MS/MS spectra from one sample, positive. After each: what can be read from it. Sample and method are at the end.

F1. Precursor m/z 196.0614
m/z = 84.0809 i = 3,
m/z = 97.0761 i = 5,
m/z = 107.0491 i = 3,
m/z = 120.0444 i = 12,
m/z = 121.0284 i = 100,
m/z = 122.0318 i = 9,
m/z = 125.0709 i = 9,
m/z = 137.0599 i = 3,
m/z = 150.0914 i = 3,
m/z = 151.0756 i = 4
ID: Ion C9H10NO4+, likely [M+H]+ of C9H9NO4; structure open. Observed at 0.7 min.
Annotated peaks: 121.0284: C7H5O2+ (loss of C2H5NO2); 120.0444: C7H6NO+ (loss of C2H4O3)

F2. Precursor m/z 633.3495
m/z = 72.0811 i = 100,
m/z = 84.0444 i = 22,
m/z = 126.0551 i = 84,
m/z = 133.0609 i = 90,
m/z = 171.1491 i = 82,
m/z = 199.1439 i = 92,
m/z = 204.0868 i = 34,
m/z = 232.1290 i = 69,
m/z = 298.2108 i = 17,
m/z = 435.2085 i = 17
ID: Ion C27H49N6O11+, likely [M+H]+ of C27H48N6O11; structure open. Class: Saccharolipids. Observed at 0.8 min.
Ranked candidates for C27H48N6O11 [M+H]+: CC(=O)NC1C(NC(=O)CC(NC(=O)C(NC(=O)C(NC(=O)C(N)C(C)C)C(C)C)C(C)C)C(=O)O)OC(CO)C(O)C1O (in silico): 19%; something else: 81%
Annotated peaks: 435.2085: C17H31N4O9+ (loss of C10H18N2O2); 232.1290: C9H18N3O4+; 199.1439: C10H19N2O2+; 171.1491: C9H19N2O+; 133.0609: C4H9N2O3+; 126.0551: C6H8NO2+; 84.0444: C4H6NO+; 72.0811: C4H10N+

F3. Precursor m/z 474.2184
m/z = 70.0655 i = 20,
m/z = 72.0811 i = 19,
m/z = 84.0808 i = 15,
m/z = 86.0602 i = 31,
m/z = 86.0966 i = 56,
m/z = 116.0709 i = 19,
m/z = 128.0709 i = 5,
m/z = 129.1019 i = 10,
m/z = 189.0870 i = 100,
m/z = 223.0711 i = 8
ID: Composition C19H32N5O9+; not identified further. Observed at 0.8 min.
Annotated peaks: 223.0711: C10H11N2O4+; 189.0870: C7H13N2O4+; 129.1019: C6H13N2O+; 128.0709: C6H10NO2+; 116.0709: C5H10NO2+; 86.0966: C5H12N+; 86.0602: C4H8NO+; 84.0808: C5H10N+; 72.0811: C4H10N+; 70.0655: C4H8N+

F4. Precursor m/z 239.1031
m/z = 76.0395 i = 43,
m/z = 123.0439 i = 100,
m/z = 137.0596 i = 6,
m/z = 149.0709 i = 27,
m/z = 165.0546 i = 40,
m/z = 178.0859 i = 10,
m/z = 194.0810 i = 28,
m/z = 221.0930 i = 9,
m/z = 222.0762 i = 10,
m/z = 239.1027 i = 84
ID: Composition C11H15N2O4+; not identified further. Observed at 0.8 min.
Annotated peaks: 239.1027: precursor; 222.0762: C11H12NO4+ (loss of NH3); 221.0930: C11H13N2O3+ (loss of H2O); 194.0810: C10H12NO3+ (loss of CH3NO); 178.0859: C10H12NO2+ (loss of CH3NO2); 165.0546: C9H9O3+ (loss of C2H6N2O); 149.0709: C8H9N2O+ (loss of C3H6O3); 137.0596: C8H9O2+ (loss of C3H6N2O2); 123.0439: C7H7O2+ (loss of C4H8N2O2); 76.0395: C2H6NO2+ (loss of C9H9NO2)

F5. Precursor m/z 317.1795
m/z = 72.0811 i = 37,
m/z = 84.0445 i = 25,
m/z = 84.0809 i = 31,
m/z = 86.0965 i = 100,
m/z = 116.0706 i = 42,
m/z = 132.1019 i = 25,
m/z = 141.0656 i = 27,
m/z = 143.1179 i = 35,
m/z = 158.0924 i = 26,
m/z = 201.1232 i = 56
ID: Ion C13H25N4O5+, likely [M+H]+ of C13H24N4O5; structure open. Observed at 0.8 min.
Annotated peaks: 201.1232: C9H17N2O3+ (loss of C4H8N2O2); 158.0924: C6H12N3O2+ (loss of C7H13NO3); 143.1179: C7H15N2O+ (loss of C6H10N2O4); 141.0656: C6H9N2O2+ (loss of C7H16N2O3); 132.1019: C6H14NO2+ (loss of C7H11N3O3); 116.0706: C5H10NO2+; 86.0965: C5H12N+; 84.0809: C5H10N+; 84.0445: C4H6NO+; 72.0811: C4H10N+

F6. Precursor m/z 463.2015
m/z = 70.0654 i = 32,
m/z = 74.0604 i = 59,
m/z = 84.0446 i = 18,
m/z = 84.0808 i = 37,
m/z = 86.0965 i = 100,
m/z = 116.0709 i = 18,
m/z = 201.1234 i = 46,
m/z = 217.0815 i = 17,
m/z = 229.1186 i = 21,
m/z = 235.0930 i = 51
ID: Composition C18H31N4O10+; not identified further. Class: Polypeptides. Observed at 0.8 min.
Annotated peaks: 235.0930: C8H15N2O6+; 229.1186: C10H17N2O4+; 217.0815: C8H13N2O5+; 201.1234: C9H17N2O3+; 116.0709: C5H10NO2+; 86.0965: C5H12N+; 84.0808: C5H10N+; 84.0446: C4H6NO+; 74.0604: C3H8NO+; 70.0654: C4H8N+

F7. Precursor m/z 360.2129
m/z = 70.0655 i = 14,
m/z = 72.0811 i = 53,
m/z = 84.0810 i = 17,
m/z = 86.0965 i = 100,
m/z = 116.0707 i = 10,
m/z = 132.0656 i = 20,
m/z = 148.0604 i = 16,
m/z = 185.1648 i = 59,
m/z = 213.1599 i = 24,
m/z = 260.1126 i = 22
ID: Ion C16H30N3O6+, likely [M+H]+ of C16H29N3O6; structure open. Observed at 0.8 min.
Ranked candidates for C16H29N3O6 [M+H]+: Leu-Val-Glu, CC(C)CC(N)C(=O)NC(C(=O)NC(CCC(=O)O)C(=O)O)C(C)C: 7%; Val-Leu-Glu, CC(C)CC(NC(=O)C(N)C(C)C)C(=O)NC(CCC(=O)O)C(=O)O: 6%; something else: 87%
Annotated peaks: 260.1126: C11H18NO6+ (loss of C5H12N2); 213.1599: C11H21N2O2+ (loss of C5H9NO4); 185.1648: C10H21N2O+ (loss of C6H9NO5); 148.0604: C5H10NO4+; 132.0656: C5H10NO3+; 116.0707: C5H10NO2+; 86.0965: C5H12N+; 84.0810: C5H10N+; 72.0811: C4H10N+; 70.0655: C4H8N+

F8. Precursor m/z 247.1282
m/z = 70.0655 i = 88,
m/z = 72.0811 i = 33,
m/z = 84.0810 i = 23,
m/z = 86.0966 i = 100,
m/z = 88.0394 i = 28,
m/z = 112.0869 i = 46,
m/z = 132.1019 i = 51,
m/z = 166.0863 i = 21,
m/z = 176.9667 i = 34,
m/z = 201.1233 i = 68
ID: Ion C10H19N2O5+, likely [M+H]+ of C10H18N2O5; structure open. Class: Carboxylic acids and derivatives. Observed at 0.8 min.
Ranked candidates for C10H18N2O5 [M+H]+: Asp-Ile, CCC(C)C(NC(=O)C(N)CC(=O)O)C(=O)O: 10%; aspartylleucine, CC(C)CC(NC(=O)C(N)CC(=O)O)C(=O)O: 6%; something else: 84%
Annotated peaks: 201.1233: C9H17N2O3+ (loss of CH2O2); 166.0863: C9H12NO2+ (loss of CH7NO3); 132.1019: C6H14NO2+ (loss of C4H5NO3); 88.0394: C3H6NO2+ (loss of C7H13NO3); 86.0966: C5H12N+ (loss of C5H7NO5); 84.0810: C5H10N+ (loss of C5H9NO5); 72.0811: C4H10N+ (loss of C6H9NO5); 70.0655: C4H8N+ (loss of C6H11NO5)

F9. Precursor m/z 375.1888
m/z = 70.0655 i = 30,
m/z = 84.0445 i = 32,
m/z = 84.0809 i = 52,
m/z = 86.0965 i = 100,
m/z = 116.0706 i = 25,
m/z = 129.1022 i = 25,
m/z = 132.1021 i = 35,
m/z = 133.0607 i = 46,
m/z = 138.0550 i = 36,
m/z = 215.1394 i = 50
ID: Ion C15H27N4O7+, likely [M+H]+ of C15H26N4O7; structure open. Observed at 0.8 min.
Annotated peaks: 215.1394: C10H19N2O3+ (loss of C5H8N2O4); 138.0550: C7H8NO2+; 133.0607: C4H9N2O3+; 132.1021: C6H14NO2+; 129.1022: C6H13N2O+; 116.0706: C5H10NO2+; 86.0965: C5H12N+; 84.0809: C5H10N+; 84.0445: C4H6NO+; 70.0655: C4H8N+

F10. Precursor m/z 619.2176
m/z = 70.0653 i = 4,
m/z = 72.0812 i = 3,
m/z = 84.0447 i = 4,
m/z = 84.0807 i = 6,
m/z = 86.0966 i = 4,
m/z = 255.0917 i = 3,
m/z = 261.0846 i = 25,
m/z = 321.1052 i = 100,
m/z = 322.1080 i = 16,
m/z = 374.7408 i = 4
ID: Unknown. Observed at 0.8 min.

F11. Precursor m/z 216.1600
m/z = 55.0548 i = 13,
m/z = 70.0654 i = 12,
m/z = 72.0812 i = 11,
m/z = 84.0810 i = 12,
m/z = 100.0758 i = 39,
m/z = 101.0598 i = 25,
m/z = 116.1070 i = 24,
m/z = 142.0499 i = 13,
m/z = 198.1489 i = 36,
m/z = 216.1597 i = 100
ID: Ion C11H22NO3+, likely [M+H]+ of C11H21NO3; structure open. Observed at 0.9 min.
Annotated peaks: 216.1597: precursor; 198.1489: C11H20NO2+ (loss of H2O); 116.1070: C6H14NO+ (loss of C5H8O2); 101.0598: C5H9O2+ (loss of C6H13NO); 100.0758: C5H10NO+ (loss of C6H12O2); 84.0810: C5H10N+ (loss of C6H12O3); 72.0812: C4H10N+ (loss of C7H12O3); 70.0654: C4H8N+ (loss of C7H14O3); 55.0548: C4H7+ (loss of C7H15NO3)

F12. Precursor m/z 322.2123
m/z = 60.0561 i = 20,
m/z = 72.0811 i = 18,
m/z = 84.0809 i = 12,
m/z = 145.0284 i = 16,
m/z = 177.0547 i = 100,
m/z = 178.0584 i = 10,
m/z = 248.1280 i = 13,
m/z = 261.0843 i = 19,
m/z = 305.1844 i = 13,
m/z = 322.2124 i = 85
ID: Ion C17H28N3O3+, likely [M+H]+ of C17H27N3O3; structure open. Observed at 0.9 min.
Ranked candidates for C17H27N3O3 [M+H]+: COc1cc(C=CC(=O)NCCCCNCCCN)ccc1O: 30%; COc1cc(C=CC(=O)NCCCNCCCCN)ccc1O (in silico): 5%; something else: 65%
Annotated peaks: 322.2124: precursor; 305.1844: C17H25N2O3+ (loss of NH3); 248.1280: C14H18NO3+ (loss of C3H10N2); 177.0547: C10H9O3+ (loss of C7H19N3); 145.0284: C9H5O2+ (loss of C8H23N3O); 84.0809: C5H10N+; 72.0811: C4H10N+

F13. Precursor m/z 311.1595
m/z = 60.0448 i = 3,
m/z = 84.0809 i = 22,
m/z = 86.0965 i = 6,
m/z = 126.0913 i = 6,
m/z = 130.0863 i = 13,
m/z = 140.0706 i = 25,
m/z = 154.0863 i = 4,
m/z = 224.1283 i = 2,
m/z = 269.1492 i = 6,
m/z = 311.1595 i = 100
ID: Ion C15H23N2O5+, likely [M+H]+ of C15H22N2O5; structure open. Class: Carboxylic acids and derivatives. Observed at 0.9 min.
Ranked candidates for C15H22N2O5 [M+H]+: COc1cn(CCCCC(NC(C)=O)C(=O)O)c(C)cc1=O (in silico): 7%; CCc1c(O)c(=O)ccn1CCCCC(NC(C)=O)C(=O)O (in silico): 3%; something else: 90%
Annotated peaks: 311.1595: precursor; 269.1492: C13H21N2O4+ (loss of C2H2O); 224.1283: C12H18NO3+ (loss of C3H5NO2); 154.0863: C8H12NO2+ (loss of C7H11NO3); 140.0706: C7H10NO2+ (loss of C8H13NO3); 130.0863: C6H12NO2+ (loss of C9H11NO3); 126.0913: C7H12NO+ (loss of C8H11NO4); 86.0965: C5H12N+; 84.0809: C5H10N+; 60.0448: C2H6NO+

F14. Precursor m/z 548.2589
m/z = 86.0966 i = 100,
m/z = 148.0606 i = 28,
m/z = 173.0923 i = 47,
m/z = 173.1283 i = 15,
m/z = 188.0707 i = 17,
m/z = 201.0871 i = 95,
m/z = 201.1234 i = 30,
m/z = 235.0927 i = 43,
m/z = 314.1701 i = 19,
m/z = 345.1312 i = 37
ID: Ion C22H38N5O11+, likely [M+H]+ of C22H37N5O11; structure open. Class: Polypeptides. Observed at 0.9 min.
Annotated peaks: 314.1701: C14H24N3O5+; 235.0927: C8H15N2O6+; 201.1234: C9H17N2O3+; 201.0871: C8H13N2O4+; 188.0707: C11H10NO2+; 173.1283: C8H17N2O2+; 173.0923: C7H13N2O3+; 148.0606: C5H10NO4+; 86.0966: C5H12N+

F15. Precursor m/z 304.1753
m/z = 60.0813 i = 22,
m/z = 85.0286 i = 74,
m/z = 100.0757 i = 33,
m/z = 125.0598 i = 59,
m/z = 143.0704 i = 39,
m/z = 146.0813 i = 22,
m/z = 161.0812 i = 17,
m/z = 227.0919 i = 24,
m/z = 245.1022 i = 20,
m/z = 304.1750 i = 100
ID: Lipid: CAR 7:1;O2 (C14H25NO6, [M+H]+). Only the carbons, unsaturation and extra oxygens of the chain are known. Observed at 1.0 min.
Annotated peaks: 304.1750: precursor; 245.1022: C11H17O6+ (loss of C3H9N); 227.0919: C11H15O5+ (loss of C3H11NO); 161.0812: C7H13O4+ (loss of C7H13NO2); 146.0813: C6H12NO3+ (loss of C8H14O3); 143.0704: C7H11O3+ (loss of C7H15NO3); 125.0598: C7H9O2+ (loss of C7H17NO4); 100.0757: C5H10NO+; 85.0286: C4H5O2+; 60.0813: C3H10N+

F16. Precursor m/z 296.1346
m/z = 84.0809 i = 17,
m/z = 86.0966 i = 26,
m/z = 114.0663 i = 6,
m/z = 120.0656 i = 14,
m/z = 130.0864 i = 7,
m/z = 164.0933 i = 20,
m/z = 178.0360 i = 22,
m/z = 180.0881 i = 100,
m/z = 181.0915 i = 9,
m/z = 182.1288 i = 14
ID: Ion C12H18N5O4+, likely [M+H]+ of C12H17N5O4; structure open. Observed at 1.0 min.
Ranked candidates for C12H17N5O4 [M+H]+: CCN=C1N=C2C(N=CN2C2CC(O)C(CO)O2)C(=O)N1: 7%; O6-Ethyl-deoxyguanosine, CCOc1nc(N)nc2c1ncn2C1CC(O)C(CO)O1: 3%; something else: 90%
Annotated peaks: 182.1288: C9H16N3O+ (loss of C3H2N2O3); 180.0881: C7H10N5O+ (loss of C5H8O3); 178.0360: C6H4N5O2+ (loss of C6H14O2); 164.0933: C7H10N5+ (loss of C5H8O4); 130.0864: C6H12NO2+ (loss of C6H6N4O2); 120.0656: C4H10NO3+ (loss of C8H8N4O); 114.0663: C4H8N3O+ (loss of C8H10N2O3); 86.0966: C5H12N+; 84.0809: C5H10N+

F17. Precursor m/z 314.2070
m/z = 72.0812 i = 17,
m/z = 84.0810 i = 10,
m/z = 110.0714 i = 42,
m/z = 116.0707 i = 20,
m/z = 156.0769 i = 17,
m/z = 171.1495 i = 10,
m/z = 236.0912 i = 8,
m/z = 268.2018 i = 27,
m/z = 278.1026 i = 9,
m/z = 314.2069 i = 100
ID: Composition C15H28N3O4+; not identified further. Class: Carboxylic acids and derivatives. Observed at 1.0 min.
Annotated peaks: 314.2069: precursor; 268.2018: C14H26N3O2+ (loss of CH2O2); 171.1495: C9H19N2O+ (loss of C6H9NO3); 156.0769: C6H10N3O2+ (loss of C9H18O2); 116.0707: C5H10NO2+ (loss of C10H18N2O2); 110.0714: C5H8N3+; 84.0810: C5H10N+; 72.0812: C4H10N+

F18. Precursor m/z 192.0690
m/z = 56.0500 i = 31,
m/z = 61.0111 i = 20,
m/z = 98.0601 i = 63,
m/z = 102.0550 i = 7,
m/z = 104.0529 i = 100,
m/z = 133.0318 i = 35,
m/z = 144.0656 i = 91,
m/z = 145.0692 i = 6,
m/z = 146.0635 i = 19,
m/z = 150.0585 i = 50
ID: Level 2: N-acetyl-dl-methionine | C7H13NO3S | [M+H]+ | CSCCC(NC(C)=O)C(=O)O The isomer CCCC(=O)NC(CS)C(=O)O fits about as well. Belongs to Organic acids and derivatives > Carboxylic acids and derivatives. Observed at 1.0 min.
Annotated peaks: 150.0585: C5H12NO2S+ (loss of C2H2O); 146.0635: C6H12NOS+ (loss of CH2O2); 144.0656: C6H10NO3+ (loss of CH4S); 133.0318: C5H9O2S+ (loss of C2H5NO); 104.0529: C4H10NS+ (loss of C3H4O3); 102.0550: C4H8NO2+ (loss of C3H6OS); 98.0601: C5H8NO+ (loss of C2H6O2S); 61.0111: C2H5S+ (loss of C5H9NO3); 56.0500: C3H6N+ (loss of C4H8O3S)

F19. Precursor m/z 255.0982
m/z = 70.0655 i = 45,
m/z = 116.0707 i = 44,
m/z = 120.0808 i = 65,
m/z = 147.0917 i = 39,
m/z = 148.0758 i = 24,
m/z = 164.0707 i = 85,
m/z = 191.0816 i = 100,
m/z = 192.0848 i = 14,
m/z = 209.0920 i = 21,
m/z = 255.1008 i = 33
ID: Composition C11H15N2O5+; not identified further. Class: Carboxylic acids and derivatives. Observed at 1.1 min.
Annotated peaks: 209.0920: C10H13N2O3+ (loss of CH2O2); 191.0816: C10H11N2O2+ (loss of CH2O2 + H2O); 164.0707: C9H10NO2+ (loss of C2H5NO3); 148.0758: C9H10NO+ (loss of C2H5NO4); 147.0917: C9H11N2+ (loss of C2H4O5); 120.0808: C8H10N+ (loss of C3H5NO5); 116.0707: C5H10NO2+ (loss of C6H5NO3); 70.0655: C4H8N+ (loss of C7H7NO5)

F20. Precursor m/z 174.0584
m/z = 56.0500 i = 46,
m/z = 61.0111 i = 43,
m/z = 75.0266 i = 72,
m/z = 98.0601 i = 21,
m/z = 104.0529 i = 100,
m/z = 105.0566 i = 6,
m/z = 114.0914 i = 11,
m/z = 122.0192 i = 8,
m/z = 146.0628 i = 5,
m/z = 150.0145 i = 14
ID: Composition C7H12NO2S+; not identified further. Observed at 1.1 min.
Annotated peaks: 146.0628: C6H12NOS+ (loss of CO); 114.0914: C6H12NO+ (loss of COS); 104.0529: C4H10NS+ (loss of C3H2O2); 98.0601: C5H8NO+ (loss of C2H4OS); 75.0266: C3H7S+ (loss of C4H5NO2); 61.0111: C2H5S+ (loss of C5H7NO2); 56.0500: C3H6N+ (loss of C4H6O2S)

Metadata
Organism or sample type: Mus musculus
Mass spectrometer: Q Exactive
Study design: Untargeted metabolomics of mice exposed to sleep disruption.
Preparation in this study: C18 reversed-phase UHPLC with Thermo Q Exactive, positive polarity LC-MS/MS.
Treatment: sleep disruption (group not specified)
Strain: C57BL/6N
Method: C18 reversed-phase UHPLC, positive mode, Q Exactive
Project: ONR MouseStudy
Repository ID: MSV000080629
